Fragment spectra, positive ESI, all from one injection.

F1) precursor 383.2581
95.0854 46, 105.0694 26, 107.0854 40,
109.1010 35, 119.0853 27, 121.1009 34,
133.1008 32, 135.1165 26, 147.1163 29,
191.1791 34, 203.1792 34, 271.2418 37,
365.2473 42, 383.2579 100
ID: The ion is C25H35O3+. tR 710 s.
Peak formulas, by exact mass: 95.0854: C7H11+ | 105.0694: C8H9+ | 107.0854: C8H11+ | 109.1010: C8H13+ | 119.0853: C9H11+ | 133.1008: C10H13+ | 135.1165: C10H15+ | 147.1163: C11H15+ | 191.1791: C14H23+ | 203.1792: C15H23+ | 271.2418: C20H31+ | 365.2473: C25H33O2+ | 383.2579: precursor

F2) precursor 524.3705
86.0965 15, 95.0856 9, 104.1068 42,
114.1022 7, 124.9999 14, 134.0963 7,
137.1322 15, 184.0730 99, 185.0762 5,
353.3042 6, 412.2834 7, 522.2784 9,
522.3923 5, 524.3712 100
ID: lysophosphatidylcholine; LPC 18:0; C26H54NO7P; [M+H]+. tR 711 s.
Peak formulas, by exact mass: 86.0965: C5H12N+ | 95.0856: C7H11+ | 104.1068: C5H14NO+ | 124.9999: C2H6O4P+ | 134.0963: C9H12N+ | 184.0730: C5H15NO4P+ | 353.3042: C22H41O3+ | 412.2834: C19H43NO6P+ | 524.3712: precursor

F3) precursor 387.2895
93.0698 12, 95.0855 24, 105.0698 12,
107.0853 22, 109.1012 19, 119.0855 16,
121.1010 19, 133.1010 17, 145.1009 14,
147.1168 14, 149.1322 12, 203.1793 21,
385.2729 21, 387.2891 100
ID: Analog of 7-hydroxy-10-(hydroxymethyl)-4,8,11,15-tetramethylbicyclo[11.2.0]pentadeca-4,8,14-trien-6-one (CC1=CC(=O)C(O)C(C)=CC(CO)C(C)CC2C=C(C)C2CC1); mass difference +68.0626, +C5H8. Likely C25H38O3, observed as [M+H]+. The formula is firmer than the structure. tR 711 s.
Peak formulas, by exact mass: 93.0698: C7H9+ | 95.0855: C7H11+ | 105.0698: C8H9+ | 107.0853: C8H11+ | 109.1012: C8H13+ | 119.0855: C9H11+ | 133.1010: C10H13+ | 145.1009: C11H13+ | 147.1168: C11H15+ | 149.1322: C11H17+ | 203.1793: C15H23+ | 387.2891: precursor

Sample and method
Sample origin: Dictyonella (sponge)
Study design: Marine sponges of many genera from several tropical locations were profiled by LC-MS/MS to study bromotyrosine alkaloids and their link to the microbiome. The design is observational, comparing sponge genera, with technical replicate injections per specimen.
Material: frozen sponge tissue
Setting: Solomon Islands
Extract: dichloromethane-methanol (1:1)
Method: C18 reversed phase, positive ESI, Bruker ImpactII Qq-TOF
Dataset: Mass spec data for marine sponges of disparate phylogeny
